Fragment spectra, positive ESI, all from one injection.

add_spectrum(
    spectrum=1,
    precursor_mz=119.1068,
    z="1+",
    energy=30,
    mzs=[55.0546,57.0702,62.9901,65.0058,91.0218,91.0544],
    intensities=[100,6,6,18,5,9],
    label=["C4H7+ loss of C2H8O2","C4H9+ loss of C2H6O2","","","",""]
)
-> Ion C6H15O2+, likely [M+H]+ of C6H14O2; structure open. Likely class: Organooxygen compounds. It comes off at 148 s.
Ranked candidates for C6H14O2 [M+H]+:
1,6-hexanediol, OCCCCCCO, p=35%
4-Methyl-1,2-dihydroxypentane, CC(C)CC(O)CO, p=7%
1,2-Hexanediol, CCCCC(O)CO, p=5%
something else, p=53%

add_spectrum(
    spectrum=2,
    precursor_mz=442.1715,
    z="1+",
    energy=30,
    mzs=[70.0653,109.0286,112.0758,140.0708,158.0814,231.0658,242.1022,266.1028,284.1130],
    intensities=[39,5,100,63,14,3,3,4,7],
    label=["C4H8N+","C6H5O2+","C6H10NO+","C7H10NO2+","C7H12NO3+","","","","C13H18NO6+ loss of C7H10O4"]
)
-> The ion is C20H28NO10+. It comes off at 157 s.

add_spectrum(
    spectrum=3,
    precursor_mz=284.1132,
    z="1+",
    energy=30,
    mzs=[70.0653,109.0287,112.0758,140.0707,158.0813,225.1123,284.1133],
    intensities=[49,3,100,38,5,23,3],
    label=["C4H8N+","","C6H10NO+ loss of C7H8O5","C7H10NO2+ loss of C6H8O4","C7H12NO3+ loss of C6H6O3","C12H17O4+ loss of CHNO2","C13H18NO6+ (precursor)"]
)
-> The ion is C13H18NO6+. It comes off at 154 s.

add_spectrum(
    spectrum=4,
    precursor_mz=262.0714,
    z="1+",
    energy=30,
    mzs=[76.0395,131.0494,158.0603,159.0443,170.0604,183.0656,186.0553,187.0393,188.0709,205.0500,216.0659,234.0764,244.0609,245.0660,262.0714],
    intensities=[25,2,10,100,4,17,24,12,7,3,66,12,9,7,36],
    label=["C2H6NO2+ loss of C11H6O3","","C10H8NO+ loss of C3H4O4","C10H7O2+ loss of C3H5NO3","","","C11H8NO2+ loss of C2H4O3","C11H7O3+ loss of C2H5NO2","C11H10NO2+ loss of C2H2O3","","C12H10NO3+ loss of CH2O2","C12H12NO4+ loss of CO","C13H10NO4+ loss of H2O","","C13H12NO5+ (precursor)"]
)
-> Ion C13H12NO5+, likely [M+H]+ of C13H11NO5; structure open. It comes off at 160 s.

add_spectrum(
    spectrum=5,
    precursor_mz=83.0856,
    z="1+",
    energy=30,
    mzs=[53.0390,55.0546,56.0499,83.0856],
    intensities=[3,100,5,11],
    label=["","C4H7+ loss of C2H4","","C6H11+ (precursor)"]
)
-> The ion is C6H11+. It comes off at 193 s.

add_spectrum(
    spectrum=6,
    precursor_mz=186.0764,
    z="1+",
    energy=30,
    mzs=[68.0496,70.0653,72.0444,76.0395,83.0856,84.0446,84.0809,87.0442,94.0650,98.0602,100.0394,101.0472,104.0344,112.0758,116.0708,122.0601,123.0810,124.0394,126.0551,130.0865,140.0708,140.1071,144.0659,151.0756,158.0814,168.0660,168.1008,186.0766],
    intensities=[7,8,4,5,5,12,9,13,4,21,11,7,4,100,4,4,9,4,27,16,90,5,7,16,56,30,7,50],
    label=["C4H6N+ loss of C4H6O4","C4H8N+ loss of C4H4O4","","C2H6NO2+ loss of C6H6O2","C6H11+ loss of C2HNO4","C4H6NO+ loss of C4H6O3","C5H10N+ loss of C3H2O4","C4H7O2+ loss of C4H5NO2","","C5H8NO+ loss of C3H4O3","C4H6NO2+ loss of C4H6O2","","C3H6NO3+ loss of C5H6O","C6H10NO+ loss of C2H2O3","","","","C6H6NO2+ loss of C2H6O2","C6H8NO2+ loss of C2H4O2","C6H12NO2+ loss of C2O2","C7H10NO2+ loss of CH2O2","","C6H10NO3+ loss of C2H2O","","C7H12NO3+ loss of CO","C8H10NO3+ loss of H2O","","C8H12NO4+ (precursor)"]
)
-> The ion is C8H12NO4+. It comes off at 140 s.

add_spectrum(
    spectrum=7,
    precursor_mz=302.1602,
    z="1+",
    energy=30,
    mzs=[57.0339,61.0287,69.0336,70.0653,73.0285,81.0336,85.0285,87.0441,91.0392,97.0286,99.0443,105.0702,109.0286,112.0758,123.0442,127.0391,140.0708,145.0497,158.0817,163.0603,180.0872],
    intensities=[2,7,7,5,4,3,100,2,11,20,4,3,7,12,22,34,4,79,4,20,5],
    label=["","C2H5O2+","C4H5O+","","","","C4H5O2+","","C3H7O3+","C5H5O2+","C5H7O2+","","C6H5O2+ loss of C8H19NO4","","C7H7O2+ loss of C7H17NO4","C6H7O3+ loss of C8H17NO3","","C6H9O4+ loss of C8H15NO2","","C6H11O5+ loss of C8H13NO","C6H14NO5+ loss of C8H10O"]
)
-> The ion is C14H24NO6+. It comes off at 125 s.

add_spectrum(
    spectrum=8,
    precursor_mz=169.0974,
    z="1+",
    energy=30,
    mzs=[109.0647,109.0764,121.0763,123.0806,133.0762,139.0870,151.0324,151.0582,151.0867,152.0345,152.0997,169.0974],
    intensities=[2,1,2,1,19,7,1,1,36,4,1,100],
    label=["C7H9O+ loss of CH4N2O","","C7H9N2+ loss of CH4O2","","C8H9N2+ loss of 2 H2O","C7H11N2O+ loss of CH2O","","","C8H11N2O+ loss of H2O","","","C8H13N2O2+ (precursor)"]
)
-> Ion C8H13N2O2+, likely [M+H]+ of C8H12N2O2; structure open. It comes off at 97 s.
Ranked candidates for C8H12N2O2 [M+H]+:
2-[5-(2-hydroxyethyl)pyrazin-2-yl]ethanol, OCCc1cnc(CCO)cn1, p=34%
2-[3-(2-hydroxyethyl)pyrazin-2-yl]ethanol, OCCc1nccnc1CCO, p=25%
something else, p=41%

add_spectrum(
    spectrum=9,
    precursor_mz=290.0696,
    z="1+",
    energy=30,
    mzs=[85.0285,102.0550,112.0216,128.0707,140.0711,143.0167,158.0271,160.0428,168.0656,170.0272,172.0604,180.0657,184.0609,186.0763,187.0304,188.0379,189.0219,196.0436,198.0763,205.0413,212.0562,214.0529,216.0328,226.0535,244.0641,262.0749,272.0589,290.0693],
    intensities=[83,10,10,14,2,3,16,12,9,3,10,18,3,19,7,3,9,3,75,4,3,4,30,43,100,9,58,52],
    label=["C4H5O2+","C4H8NO2+ loss of C7H8O4S","C5H6NS+ loss of C6H10O6","C6H10NO2+ loss of C5H6O4S","","","C6H8NO2S+ loss of C5H8O4","C6H10NO2S+ loss of C5H6O4","C8H10NO3+ loss of C3H6O3S","","C7H10NO4+ loss of C4H6O2S","C9H10NO3+ loss of C2H6O3S","","C8H12NO4+ loss of C3H4O2S","","","C7H9O4S+ loss of C4H7NO2","","C9H12NO4+ loss of C2H4O2S","","","","C8H10NO4S+ loss of C3H6O2","C10H12NO3S+ loss of CH2O2 + H2O","C10H14NO4S+ loss of CH2O2","C10H16NO5S+ loss of CO","C11H14NO5S+ loss of H2O","C11H16NO6S+ (precursor)"]
)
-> Ion C11H16NO6S+, likely [M+H]+ of C11H15NO6S; structure open. It comes off at 138 s.

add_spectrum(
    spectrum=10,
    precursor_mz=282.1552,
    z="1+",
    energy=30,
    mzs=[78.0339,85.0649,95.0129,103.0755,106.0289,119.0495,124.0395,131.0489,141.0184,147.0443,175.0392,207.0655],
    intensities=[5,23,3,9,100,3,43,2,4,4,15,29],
    label=["","C5H9O+ loss of C6H15NO6","","C5H11O2+ loss of C6H13NO5","","","","","C6H5O4+ loss of C5H19NO3","","",""]
)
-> The ion is C11H24NO7+. It comes off at 231 s.

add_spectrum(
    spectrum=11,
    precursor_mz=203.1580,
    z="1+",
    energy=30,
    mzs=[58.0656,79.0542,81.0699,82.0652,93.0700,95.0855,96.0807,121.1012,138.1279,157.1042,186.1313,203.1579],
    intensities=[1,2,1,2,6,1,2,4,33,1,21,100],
    label=["","C6H7+ loss of C4H16N2S","C6H9+ loss of C4H14N2S","C5H8N+ loss of C5H15NS","C7H9+ loss of C3H14N2S","C7H11+ loss of C3H12N2S","C6H10N+ loss of C4H13NS","","C9H16N+ loss of CH7NS","","C10H20NS+ loss of NH3","C10H23N2S+ (precursor)"]
)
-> The ion is C10H23N2S+. It comes off at 151 s.

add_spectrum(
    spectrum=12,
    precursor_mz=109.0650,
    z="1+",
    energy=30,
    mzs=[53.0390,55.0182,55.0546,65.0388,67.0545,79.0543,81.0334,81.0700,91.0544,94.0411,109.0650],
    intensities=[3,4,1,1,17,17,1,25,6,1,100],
    label=["C4H5+ loss of C3H4O","C3H3O+ loss of C4H6","C4H7+ loss of C3H2O","","C5H7+ loss of C2H2O","C6H7+ loss of CH2O","","C6H9+ loss of CO","C7H7+ loss of H2O","","C7H9O+ (precursor)"]
)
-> The ion is C7H9O+. It comes off at 223 s.

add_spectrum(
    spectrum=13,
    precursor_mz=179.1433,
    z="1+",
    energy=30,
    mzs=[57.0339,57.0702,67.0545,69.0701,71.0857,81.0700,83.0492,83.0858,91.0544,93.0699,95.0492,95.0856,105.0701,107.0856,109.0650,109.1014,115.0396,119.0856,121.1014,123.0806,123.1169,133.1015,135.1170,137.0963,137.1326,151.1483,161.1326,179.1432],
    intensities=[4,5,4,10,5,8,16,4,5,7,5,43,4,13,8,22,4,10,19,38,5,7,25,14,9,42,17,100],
    label=["C3H5O+ loss of C9H14","C4H9+ loss of C8H10O","C5H7+ loss of C7H12O","C5H9+ loss of C7H10O","C5H11+ loss of C7H8O","C6H9+ loss of C6H10O","C5H7O+ loss of C7H12","C6H11+ loss of C6H8O","C7H7+ loss of C5H12O","C7H9+ loss of C5H10O","C6H7O+ loss of C6H12","C7H11+ loss of C5H8O","C8H9+ loss of C4H10O","C8H11+ loss of C4H8O","C7H9O+ loss of C5H10","C8H13+ loss of C4H6O","","C9H11+ loss of C3H8O","C9H13+ loss of C3H6O","C8H11O+ loss of C4H8","C9H15+ loss of C3H4O","C10H13+ loss of C2H6O","C10H15+ loss of C2H4O","C9H13O+ loss of C3H6","C10H17+ loss of C2H2O","C11H19+ loss of CO","C12H17+ loss of H2O","C12H19O+ (precursor)"]
)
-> The ion is C12H19O+. It comes off at 176 s.

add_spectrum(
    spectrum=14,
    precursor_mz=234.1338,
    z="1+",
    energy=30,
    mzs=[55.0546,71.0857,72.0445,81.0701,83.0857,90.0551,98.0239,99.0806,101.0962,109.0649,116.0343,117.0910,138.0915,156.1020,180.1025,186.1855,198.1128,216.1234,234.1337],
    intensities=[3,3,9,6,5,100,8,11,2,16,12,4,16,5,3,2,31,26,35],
    label=["C4H7+ loss of C6H13NO5","C5H11+ loss of C5H9NO5","C3H6NO+ loss of C7H14O4","C6H9+ loss of C4H11NO5","C6H11+ loss of C4H9NO5","C3H8NO2+ loss of C7H12O3","C4H4NO2+ loss of C6H16O3","C6H11O+ loss of C4H9NO4","C6H13O+ loss of C4H7NO4","C7H9O+ loss of C3H11NO4","C4H6NO3+ loss of C6H14O2","C6H13O2+ loss of C4H7NO3","C8H12NO+ loss of C2H8O4","C8H14NO2+ loss of C2H6O3","","","C10H16NO3+ loss of 2 H2O","C10H18NO4+ loss of H2O","C10H20NO5+ (precursor)"]
)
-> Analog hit: pantothenic acid | CC(C)(CO)C(O)C(=O)NCCC(=O)O | [M+H]+ | delta +14.0157 | +CH2. So [M+H]+ of C10H19NO5. The formula is firmer than the structure. It comes off at 153 s.

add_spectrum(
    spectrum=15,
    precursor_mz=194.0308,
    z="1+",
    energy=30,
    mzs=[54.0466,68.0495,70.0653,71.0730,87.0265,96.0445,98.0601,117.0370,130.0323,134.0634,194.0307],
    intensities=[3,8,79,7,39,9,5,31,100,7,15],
    label=["","C4H6N+ loss of C2H6O2S2","C4H8N+ loss of C2H4O2S2","","C4H7S+ loss of C2H5NO2S","C5H6NO+ loss of CH6OS2","C5H8NO+ loss of CH4OS2","C5H9OS+ loss of CH3NOS","C5H8NOS+ loss of CH4OS","C5H12NOS+ loss of COS","C6H12NO2S2+ (precursor)"]
)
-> Best ion formula, uncertain: C6H12NO2S2+. It comes off at 87 s.
Ranked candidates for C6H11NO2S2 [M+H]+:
C[S+]([O-])C=CCCNC(=O)S (in silico), p=14%
something else, p=86%

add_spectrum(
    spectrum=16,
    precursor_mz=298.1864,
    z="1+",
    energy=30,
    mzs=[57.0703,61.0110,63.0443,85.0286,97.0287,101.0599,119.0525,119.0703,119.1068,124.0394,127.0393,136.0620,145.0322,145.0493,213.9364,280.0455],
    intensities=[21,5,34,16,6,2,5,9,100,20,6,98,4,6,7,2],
    label=["C4H9+","","C2H7O2+","C4H5O2+","C5H5O2+","","","C5H11O3+ loss of C7H17NO4","C6H15O2+ loss of C6H13NO5","","C6H7O3+ loss of C6H21NO4","","","C6H9O4+ loss of C6H19NO3","",""]
)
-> The ion is C12H28NO7+. It comes off at 174 s.

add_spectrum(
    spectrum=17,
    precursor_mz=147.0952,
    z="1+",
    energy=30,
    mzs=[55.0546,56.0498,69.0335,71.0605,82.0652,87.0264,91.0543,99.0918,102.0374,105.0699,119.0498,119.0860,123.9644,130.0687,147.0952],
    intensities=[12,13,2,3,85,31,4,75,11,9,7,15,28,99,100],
    label=["C4H7+ loss of C2H8N2S","C3H6N+ loss of C3H9NS","","","C5H8N+ loss of CH7NS","C4H7S+ loss of C2H8N2","","C5H11N2+ loss of CH4S","C4H8NS+ loss of C2H7N","","","","","C6H12NS+ loss of NH3","C6H15N2S+ (precursor)"]
)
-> Ion C6H15N2S+, likely [M+H]+ of C6H14N2S; structure open. It comes off at 177 s.
Ranked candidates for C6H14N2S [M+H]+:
5-methylsulfanylpentanimidamide, CSCCCCC(=N)N, p=16%
4-methylsulfanylpiperidin-1-amine, CSC1CCN(N)CC1, p=4%
something else, p=80%

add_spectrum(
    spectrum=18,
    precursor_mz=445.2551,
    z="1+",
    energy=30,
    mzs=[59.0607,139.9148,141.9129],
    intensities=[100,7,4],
    label=["C2H7N2+","",""]
)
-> The ion is C21H37N2O8+. Another ion of the same compound would help confirm this. It comes off at 216 s.

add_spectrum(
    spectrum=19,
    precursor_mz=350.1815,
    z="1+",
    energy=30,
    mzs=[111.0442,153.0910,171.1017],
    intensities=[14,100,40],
    label=["C6H7O2+","C9H13O2+ loss of C6H15NO6","C9H15O3+ loss of C6H13NO5"]
)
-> Ion C15H28NO8+, likely [M+NH4]+ of C15H24O8; structure open. It comes off at 111 s.

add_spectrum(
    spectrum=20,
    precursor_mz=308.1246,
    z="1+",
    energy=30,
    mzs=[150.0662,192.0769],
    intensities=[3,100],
    label=["","C9H10N3O2+ loss of C5H8O3"]
)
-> Ion C14H18N3O5+, likely [M+H]+ of C14H17N3O5; structure open. It comes off at 102 s.
Ranked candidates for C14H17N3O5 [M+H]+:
CC(=O)Cc1cnc2ccn(C3CC(O)C(CO)O3)c(=O)n12, p=46%
CC(=O)Cc1cn2c(=O)n(C3CC(O)C(CO)O3)ccc2n1 (in silico), p=5%
something else, p=49%

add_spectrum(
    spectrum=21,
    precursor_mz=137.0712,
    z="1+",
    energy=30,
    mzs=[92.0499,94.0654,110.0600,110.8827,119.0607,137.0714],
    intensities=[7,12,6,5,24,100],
    label=["C6H6N+ loss of CH3NO","C6H8N+ loss of HNCO","C6H8NO+ loss of HCN","","C7H7N2+ loss of H2O","C7H9N2O+ (precursor)"]
)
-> The ion is C7H9N2O+. It comes off at 91 s.

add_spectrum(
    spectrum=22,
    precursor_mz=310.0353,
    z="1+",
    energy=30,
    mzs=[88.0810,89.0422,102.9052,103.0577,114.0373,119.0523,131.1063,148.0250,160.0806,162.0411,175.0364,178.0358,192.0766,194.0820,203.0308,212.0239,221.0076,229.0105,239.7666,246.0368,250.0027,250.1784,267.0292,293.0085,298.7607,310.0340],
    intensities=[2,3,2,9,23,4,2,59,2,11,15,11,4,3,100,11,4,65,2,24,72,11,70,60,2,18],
    label=["","","","C5H11S+","C5H8NS+ loss of C4H8N2O3S2","","","C5H10NS2+ loss of C4H6N2O3S","","C6H12NS2+ loss of C3H4N2O3S","C6H11N2S2+ loss of C3H5NO3S","C6H12NOS2+ loss of C3H4N2O2S","","","C7H11N2OS2+ loss of C2H5NO2S","C6H14NOS3+ loss of C3H2N2O2","","C8H9N2O2S2+ loss of CH7NOS","","C8H12N3O2S2+ loss of CH4OS","C8H12NO2S3+ loss of CH4N2O","","C8H15N2O2S3+ loss of HNCO","C9H13N2O3S3+ loss of NH3","","C9H16N3O3S3+ (precursor)"]
)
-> Ion C9H16N3O3S3+, likely [M+H]+ of C9H15N3O3S3; structure open. It comes off at 101 s.

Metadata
Organism: Arabidopsis thaliana
Instrument: Thermo Q Exactive HF hybrid Orbitrap
This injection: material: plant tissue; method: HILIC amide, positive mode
Title: Arabidopsis Nit1 knockout metabolomics
